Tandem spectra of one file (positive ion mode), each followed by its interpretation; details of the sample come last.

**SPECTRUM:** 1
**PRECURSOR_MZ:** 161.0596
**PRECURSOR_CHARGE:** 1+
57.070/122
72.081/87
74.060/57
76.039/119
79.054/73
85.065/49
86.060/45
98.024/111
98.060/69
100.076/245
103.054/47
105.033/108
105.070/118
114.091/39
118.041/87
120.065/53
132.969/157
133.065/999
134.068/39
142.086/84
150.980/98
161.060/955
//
Composition C10H9O2+; not identified further. (p = 1.00). Retention time: 3.2 min.
Candidates for C10H10O3 [M+H-H2O]+, with the chance of each: 28% 4-Methoxycinnamic acid, COc1ccc(C=CC(=O)O)cc1; 4% Methyl 4-hydroxycinnamate, COC(=O)C=Cc1ccc(O)cc1; 68% other
Assigned peaks: 161.060 C10H9O2+ (precursor); 133.065 C9H9O+ (loss of CO); 105.070 C8H9+ (loss of C2O2); 105.033 C7H5O+ (loss of C3H4O); 103.054 C8H7+ (loss of C2H2O2); 79.054 C6H7+ (loss of C4H2O2)

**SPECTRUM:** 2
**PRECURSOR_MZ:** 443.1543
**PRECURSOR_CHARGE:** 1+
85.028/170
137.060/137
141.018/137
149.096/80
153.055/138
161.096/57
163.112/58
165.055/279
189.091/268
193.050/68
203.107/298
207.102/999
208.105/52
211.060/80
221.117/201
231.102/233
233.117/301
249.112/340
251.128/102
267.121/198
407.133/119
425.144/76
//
Composition C20H27O11+; not identified further. (p = 0.99). Retention time: 3.3 min.
Assigned peaks: 425.144 C20H25O10+ (loss of H2O); 407.133 C20H23O9+ (loss of 2 H2O); 251.128 C14H19O4+; 249.112 C14H17O4+; 233.117 C14H17O3+; 231.102 C14H15O3+; 221.117 C13H17O3+; 211.060 C10H11O5+; 207.102 C12H15O3+; 203.107 C13H15O2+; 193.050 C10H9O4+; 189.091 C12H13O2+; 165.055 C9H9O3+; 163.112 C11H15O+; 161.096 C11H13O+; 153.055 C8H9O3+; 149.096 C10H13O+; 141.018 C6H5O4+; 137.060 C8H9O2+; 85.028 C4H5O2+

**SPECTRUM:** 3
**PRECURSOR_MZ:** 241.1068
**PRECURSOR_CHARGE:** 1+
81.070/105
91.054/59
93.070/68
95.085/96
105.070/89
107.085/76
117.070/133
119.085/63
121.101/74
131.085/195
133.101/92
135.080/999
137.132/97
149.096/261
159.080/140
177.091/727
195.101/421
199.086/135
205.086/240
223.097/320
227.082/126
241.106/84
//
Ion C12H17O5+, likely [M+H]+ of C12H16O5; structure open. (p = 0.80). Retention time: 3.3 min.
Assigned peaks: 241.106 C12H17O5+ (precursor); 223.097 C12H15O4+ (loss of H2O); 205.086 C12H13O3+ (loss of 2 H2O); 195.101 C11H15O3+ (loss of CH2O2); 177.091 C11H13O2+ (loss of CH2O2 + H2O); 159.080 C11H11O+ (loss of CH6O4); 149.096 C10H13O+ (loss of C2H4O4); 135.080 C9H11O+; 133.101 C10H13+; 131.085 C10H11+; 121.101 C9H13+; 119.085 C9H11+; 117.070 C9H9+; 107.085 C8H11+; 105.070 C8H9+; 95.085 C7H11+; 93.070 C7H9+; 91.054 C7H7+; 81.070 C6H9+

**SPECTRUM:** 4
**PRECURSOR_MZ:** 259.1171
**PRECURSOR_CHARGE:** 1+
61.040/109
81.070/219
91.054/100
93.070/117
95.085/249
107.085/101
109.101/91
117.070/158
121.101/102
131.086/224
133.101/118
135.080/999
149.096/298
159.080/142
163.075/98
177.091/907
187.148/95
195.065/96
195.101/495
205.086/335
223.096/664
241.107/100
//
Ion C12H19O6+, likely [M+H]+ of C12H18O6; structure open. (p = 0.97). Retention time: 3.3 min.
Assigned peaks: 241.107 C12H17O5+ (loss of H2O); 223.096 C12H15O4+ (loss of 2 H2O); 205.086 C12H13O3+ (loss of 3 H2O); 195.101 C11H15O3+ (loss of CH2O2 + H2O); 195.065 C10H11O4+ (loss of C2H8O2); 177.091 C11H13O2+ (loss of CH6O4); 163.075 C10H11O2+ (loss of C2H8O4); 159.080 C11H11O+; 149.096 C10H13O+; 135.080 C9H11O+; 133.101 C10H13+; 131.086 C10H11+; 121.101 C9H13+; 117.070 C9H9+; 109.101 C8H13+; 107.085 C8H11+; 95.085 C7H11+; 93.070 C7H9+; 91.054 C7H7+; 81.070 C6H9+

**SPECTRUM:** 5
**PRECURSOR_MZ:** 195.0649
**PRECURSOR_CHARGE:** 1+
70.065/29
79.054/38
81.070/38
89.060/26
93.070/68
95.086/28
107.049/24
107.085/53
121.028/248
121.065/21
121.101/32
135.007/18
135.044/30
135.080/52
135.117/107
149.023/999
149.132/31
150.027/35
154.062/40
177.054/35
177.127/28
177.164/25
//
Composition C10H11O4+; not identified further. (p = 0.99). Retention time: 3.3 min.
Assigned peaks: 149.023 C8H5O3+ (loss of C2H6O); 121.028 C7H5O2+ (loss of C3H6O2); 107.085 C8H11+ (loss of C2O4); 93.070 C7H9+

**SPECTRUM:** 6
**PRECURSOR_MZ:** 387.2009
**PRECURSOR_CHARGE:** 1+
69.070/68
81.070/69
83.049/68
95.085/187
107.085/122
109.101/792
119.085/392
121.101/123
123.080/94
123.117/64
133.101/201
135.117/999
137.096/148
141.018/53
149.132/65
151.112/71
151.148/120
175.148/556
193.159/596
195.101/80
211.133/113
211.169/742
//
Ion C19H31O8+, likely [M+H]+ of C19H30O8; structure open. (p = 0.96). Retention time: 3.3 min.
Assigned peaks: 211.169 C13H23O2+; 211.133 C12H19O3+; 195.101 C11H15O3+; 193.159 C13H21O+; 175.148 C13H19+; 151.148 C11H19+; 151.112 C10H15O+; 149.132 C11H17+; 141.018 C6H5O4+; 137.096 C9H13O+; 135.117 C10H15+; 133.101 C10H13+; 123.117 C9H15+; 123.080 C8H11O+; 121.101 C9H13+; 119.085 C9H11+; 109.101 C8H13+; 107.085 C8H11+; 95.085 C7H11+; 83.049 C5H7O+; 81.070 C6H9+; 69.070 C5H9+

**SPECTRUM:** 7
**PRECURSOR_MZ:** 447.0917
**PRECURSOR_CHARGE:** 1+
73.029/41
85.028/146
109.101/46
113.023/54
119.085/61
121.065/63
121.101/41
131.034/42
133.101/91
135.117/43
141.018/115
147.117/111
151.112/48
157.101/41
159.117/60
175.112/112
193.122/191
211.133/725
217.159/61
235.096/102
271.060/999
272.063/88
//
Composition C21H19O11+; not identified further. (p = 0.99). Retention time: 3.4 min.
Assigned peaks: 271.060 C15H11O5+; 235.096 C13H15O4+; 157.101 C12H13+; 141.018 C6H5O4+; 133.101 C10H13+; 131.034 C5H7O4+; 121.101 C9H13+; 121.065 C8H9O+; 119.085 C9H11+; 113.023 C5H5O3+; 85.028 C4H5O2+; 73.029 C3H5O2+

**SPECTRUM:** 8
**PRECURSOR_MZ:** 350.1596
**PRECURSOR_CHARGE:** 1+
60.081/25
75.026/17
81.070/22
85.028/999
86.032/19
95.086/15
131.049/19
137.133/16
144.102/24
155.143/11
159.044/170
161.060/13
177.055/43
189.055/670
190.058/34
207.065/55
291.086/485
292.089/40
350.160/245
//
Composition C18H24NO6+; not identified further. (p = 0.92). Retention time: 3.4 min.
Assigned peaks: 350.160 C18H24NO6+ (precursor); 291.086 C15H15O6+ (loss of C3H9N); 207.065 C11H11O4+; 189.055 C11H9O3+; 177.055 C10H9O3+; 159.044 C10H7O2+; 85.028 C4H5O2+

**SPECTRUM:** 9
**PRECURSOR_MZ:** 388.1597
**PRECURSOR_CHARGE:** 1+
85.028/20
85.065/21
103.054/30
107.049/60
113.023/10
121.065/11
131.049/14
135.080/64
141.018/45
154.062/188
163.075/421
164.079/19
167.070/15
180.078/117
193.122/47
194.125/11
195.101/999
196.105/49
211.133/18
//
Ion C17H26NO9+, likely [M+NH4]+ of C17H22O9; structure open. Likely class: Organooxygen compounds. (p = 1.00). Retention time: 3.4 min.
Candidates for C17H22O9 [M+NH4]+, with the chance of each: 16% C=CCc1cc(OC)c(OC2OC(C(=O)O)C(O)C(O)C2O)c(OC)c1 (in silico); 4% C=CCc1cc(OC)c(OC)c(OC2OC(C(=O)O)C(O)C(O)C2O)c1 (in silico); 80% other
Assigned peaks: 195.101 C11H15O3+; 193.122 C12H17O2+; 180.078 C10H12O3+•; 163.075 C10H11O2+; 154.062 C8H10O3+•; 141.018 C6H5O4+; 135.080 C9H11O+; 107.049 C7H7O+

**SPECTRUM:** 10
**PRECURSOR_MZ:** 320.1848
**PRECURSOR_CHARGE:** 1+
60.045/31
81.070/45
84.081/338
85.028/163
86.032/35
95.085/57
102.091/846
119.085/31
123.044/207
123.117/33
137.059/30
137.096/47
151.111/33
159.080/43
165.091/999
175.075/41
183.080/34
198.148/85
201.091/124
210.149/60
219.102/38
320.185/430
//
Composition C18H26NO4+; not identified further. (p = 1.00). Retention time: 3.4 min.
Assigned peaks: 320.185 C18H26NO4+ (precursor); 210.149 C12H20NO2+; 201.091 C13H13O2+; 198.148 C11H20NO2+; 175.075 C11H11O2+; 165.091 C10H13O2+; 159.080 C11H11O+; 137.096 C9H13O+; 123.044 C7H7O2+; 102.091 C5H12NO+; 95.085 C7H11+; 85.028 C4H5O2+; 84.081 C5H10N+; 81.070 C6H9+

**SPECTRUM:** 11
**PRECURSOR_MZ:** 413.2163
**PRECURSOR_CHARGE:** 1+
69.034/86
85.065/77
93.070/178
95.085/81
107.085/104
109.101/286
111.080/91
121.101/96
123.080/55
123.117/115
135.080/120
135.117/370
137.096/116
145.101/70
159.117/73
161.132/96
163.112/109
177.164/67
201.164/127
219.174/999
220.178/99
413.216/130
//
Ion C21H33O8+, likely [M+H]+ of C21H32O8; structure open. (p = 0.94). Retention time: 3.4 min.
Assigned peaks: 413.216 C21H33O8+ (precursor); 219.174 C15H23O+; 201.164 C15H21+; 177.164 C13H21+; 163.112 C11H15O+; 161.132 C12H17+; 159.117 C12H15+; 145.101 C11H13+; 137.096 C9H13O+; 135.117 C10H15+; 135.080 C9H11O+; 123.117 C9H15+; 123.080 C8H11O+; 121.101 C9H13+; 111.080 C7H11O+; 109.101 C8H13+; 107.085 C8H11+; 95.085 C7H11+; 93.070 C7H9+; 85.065 C5H9O+; 69.034 C4H5O+

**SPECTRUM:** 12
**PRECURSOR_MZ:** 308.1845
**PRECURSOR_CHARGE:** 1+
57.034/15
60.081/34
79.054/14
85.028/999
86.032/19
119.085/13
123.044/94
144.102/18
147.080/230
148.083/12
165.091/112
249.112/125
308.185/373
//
Composition C17H26NO4+; not identified further. (p = 1.00). Retention time: 3.5 min.
Assigned peaks: 308.185 C17H26NO4+ (precursor); 249.112 C14H17O4+ (loss of C3H9N); 165.091 C10H13O2+; 147.080 C10H11O+; 123.044 C7H7O2+; 85.028 C4H5O2+

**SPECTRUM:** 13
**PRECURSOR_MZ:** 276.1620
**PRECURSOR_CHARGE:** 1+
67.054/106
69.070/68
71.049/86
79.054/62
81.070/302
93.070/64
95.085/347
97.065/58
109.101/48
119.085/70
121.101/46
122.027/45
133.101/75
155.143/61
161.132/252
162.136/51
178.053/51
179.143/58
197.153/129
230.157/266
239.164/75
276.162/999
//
Level 4: C13H25NO3S | [M+H]+. Retention time: 3.5 min.
Assigned peaks: 276.162 C13H26NO3S+ (precursor); 230.157 C12H24NOS+ (loss of CH2O2); 197.153 C12H21O2+ (loss of CH5NOS); 179.143 C12H19O+ (loss of CH7NO2S); 178.053 C6H12NO3S+ (loss of C7H14); 161.132 C12H17+; 155.143 C10H19O+; 133.101 C10H13+; 122.027 C3H8NO2S+; 121.101 C9H13+; 119.085 C9H11+; 109.101 C8H13+; 97.065 C6H9O+; 95.085 C7H11+; 93.070 C7H9+; 81.070 C6H9+; 79.054 C6H7+; 71.049 C4H7O+; 69.070 C5H9+; 67.054 C5H7+

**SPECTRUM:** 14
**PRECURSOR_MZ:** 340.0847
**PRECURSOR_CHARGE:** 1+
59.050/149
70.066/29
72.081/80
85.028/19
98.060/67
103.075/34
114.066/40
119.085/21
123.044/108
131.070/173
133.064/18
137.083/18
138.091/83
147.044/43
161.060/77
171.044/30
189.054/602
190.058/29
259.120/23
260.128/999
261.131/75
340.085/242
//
Ion C15H18NO6S+, likely [M+H]+ of C15H17NO6S; structure open. Likely class: Organic sulfuric acids and derivatives. (p = 0.92). Retention time: 3.5 min.
Candidates for C15H17NO6S [M+H]+, with the chance of each: 5% O=C(C=CC=Cc1ccc(OS(=O)(=O)O)c(O)c1)N1CCCC1 (in silico); 5% O=C(C=CC=Cc1ccc(O)c(OS(=O)(=O)O)c1)N1CCCC1 (in silico); 90% other
Assigned peaks: 340.085 C15H18NO6S+ (precursor); 260.128 C15H18NO3+ (loss of SO3); 189.054 C11H9O3+; 161.060 C10H9O2+; 147.044 C9H7O2+; 138.091 C8H12NO+; 131.070 C6H11O3+; 123.044 C7H7O2+; 98.060 C5H8NO+; 72.081 C4H10N+; 59.050 C3H7O+

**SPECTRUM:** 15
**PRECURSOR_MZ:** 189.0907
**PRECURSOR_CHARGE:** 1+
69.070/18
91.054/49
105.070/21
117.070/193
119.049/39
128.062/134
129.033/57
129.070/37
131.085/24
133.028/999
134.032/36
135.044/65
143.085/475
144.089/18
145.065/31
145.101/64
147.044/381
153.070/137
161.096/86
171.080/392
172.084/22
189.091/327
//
Composition C12H13O2+; not identified further. (p = 1.00). Retention time: 3.5 min.
Assigned peaks: 189.091 C12H13O2+ (precursor); 171.080 C12H11O+ (loss of H2O); 161.096 C11H13O+ (loss of CO); 153.070 C12H9+ (loss of 2 H2O); 147.044 C9H7O2+ (loss of C3H6); 145.101 C11H13+ (loss of CO2); 143.085 C11H11+ (loss of CH2O2); 135.044 C8H7O2+ (loss of C4H6); 133.028 C8H5O2+ (loss of C4H8); 129.033 C9H5O+ (loss of C3H8O); 128.062 C10H8+•; 117.070 C9H9+ (loss of C3H4O2); 91.054 C7H7+ (loss of C5H6O2)

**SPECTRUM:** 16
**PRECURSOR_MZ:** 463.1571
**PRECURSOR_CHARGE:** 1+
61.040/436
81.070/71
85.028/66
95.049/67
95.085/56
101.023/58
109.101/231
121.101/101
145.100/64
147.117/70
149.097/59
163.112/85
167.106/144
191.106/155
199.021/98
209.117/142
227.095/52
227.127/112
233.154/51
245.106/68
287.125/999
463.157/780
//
Ion C21H28NaO10+, likely [M+Na]+ of C21H28O10; structure open. (p = 0.96). Retention time: 3.5 min.
Assigned peaks: 463.157 C21H28NaO10+ (precursor); 287.125 C15H20NaO4+; 233.154 C15H21O2+; 227.127 C12H19O4+; 209.117 C12H17O3+; 199.021 C6H8NaO6+; 191.106 C12H15O2+; 167.106 C10H15O2+; 163.112 C11H15O+; 149.097 C10H13O+; 147.117 C11H15+; 145.100 C11H13+; 121.101 C9H13+; 109.101 C8H13+; 101.023 C4H5O3+; 95.085 C7H11+; 95.049 C6H7O+; 85.028 C4H5O2+; 81.070 C6H9+

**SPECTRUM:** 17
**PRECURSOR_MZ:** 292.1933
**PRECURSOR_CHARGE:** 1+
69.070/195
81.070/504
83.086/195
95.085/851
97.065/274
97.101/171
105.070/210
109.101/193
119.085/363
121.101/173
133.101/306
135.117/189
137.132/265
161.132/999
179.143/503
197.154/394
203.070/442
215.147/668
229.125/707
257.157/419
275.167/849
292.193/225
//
Ion C14H30NO3S+, likely [M+NH4]+ of C14H26O3S; structure open. (p = 0.95). Retention time: 3.5 min.
Assigned peaks: 292.193 C14H30NO3S+ (precursor); 275.167 C14H27O3S+ (loss of NH3); 257.157 C14H25O2S+ (loss of H2O + NH3); 229.125 C12H21O2S+ (loss of C2H9NO); 215.147 C12H23OS+ (loss of C2H7NO2); 197.154 C12H21O2+ (loss of C2H9NOS); 179.143 C12H19O+; 161.132 C12H17+; 137.132 C10H17+; 135.117 C10H15+; 133.101 C10H13+; 121.101 C9H13+; 119.085 C9H11+; 109.101 C8H13+; 105.070 C8H9+; 97.101 C7H13+; 97.065 C6H9O+; 95.085 C7H11+; 83.086 C6H11+; 81.070 C6H9+; 69.070 C5H9+

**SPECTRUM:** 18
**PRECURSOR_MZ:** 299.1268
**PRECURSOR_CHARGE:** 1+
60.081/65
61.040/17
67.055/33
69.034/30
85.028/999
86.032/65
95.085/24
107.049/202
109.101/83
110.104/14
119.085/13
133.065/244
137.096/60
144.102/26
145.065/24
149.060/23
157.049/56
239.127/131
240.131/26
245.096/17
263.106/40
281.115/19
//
Composition C18H19O4+; not identified further. (p = 1.00). Retention time: 3.5 min.
Assigned peaks: 157.049 C7H9O4+; 137.096 C9H13O+; 133.065 C9H9O+; 109.101 C8H13+; 107.049 C7H7O+; 85.028 C4H5O2+

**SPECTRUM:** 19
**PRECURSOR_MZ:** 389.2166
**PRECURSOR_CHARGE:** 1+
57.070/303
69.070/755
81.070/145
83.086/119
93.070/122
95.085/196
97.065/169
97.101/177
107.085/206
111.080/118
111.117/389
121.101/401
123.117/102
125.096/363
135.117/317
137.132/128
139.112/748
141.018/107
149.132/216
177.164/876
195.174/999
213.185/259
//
Ion C19H33O8+, likely [M+H]+ of C19H32O8; structure open. (p = 0.76). Retention time: 3.6 min.
Assigned peaks: 213.185 C13H25O2+; 195.174 C13H23O+; 177.164 C13H21+; 149.132 C11H17+; 141.018 C6H5O4+; 139.112 C9H15O+; 137.132 C10H17+; 135.117 C10H15+; 125.096 C8H13O+; 123.117 C9H15+; 121.101 C9H13+; 111.117 C8H15+; 111.080 C7H11O+; 107.085 C8H11+; 97.101 C7H13+; 97.065 C6H9O+; 95.085 C7H11+; 93.070 C7H9+; 83.086 C6H11+; 81.070 C6H9+; 69.070 C5H9+; 57.070 C4H9+

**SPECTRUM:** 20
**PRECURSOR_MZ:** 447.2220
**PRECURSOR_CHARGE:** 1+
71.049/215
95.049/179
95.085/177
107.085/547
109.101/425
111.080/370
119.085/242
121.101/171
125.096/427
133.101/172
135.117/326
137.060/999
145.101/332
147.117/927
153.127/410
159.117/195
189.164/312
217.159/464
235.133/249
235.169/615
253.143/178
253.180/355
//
Ion C21H35O10+, likely [M+H]+ of C21H34O10; structure open. (p = 0.79). Retention time: 3.6 min.
Assigned peaks: 253.180 C15H25O3+; 253.143 C14H21O4+; 235.169 C15H23O2+; 235.133 C14H19O3+; 217.159 C15H21O+; 189.164 C14H21+; 159.117 C12H15+; 153.127 C10H17O+; 147.117 C11H15+; 145.101 C11H13+; 137.060 C8H9O2+; 135.117 C10H15+; 133.101 C10H13+; 125.096 C8H13O+; 121.101 C9H13+; 119.085 C9H11+; 111.080 C7H11O+; 109.101 C8H13+; 107.085 C8H11+; 95.085 C7H11+; 95.049 C6H7O+; 71.049 C4H7O+

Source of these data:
Organism or sample type: Homo sapiens
Acquired on: Q Exactive
Preparation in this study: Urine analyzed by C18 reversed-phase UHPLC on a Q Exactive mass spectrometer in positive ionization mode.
Sample: method: C18 RP-UHPLC positive mode, Q Exactive; clinical group: type 1 diabetes; material: urine
Data set: SEED Grants - - Urine
Tags: GNPS, Urine, SEED Grants, Metabolomics
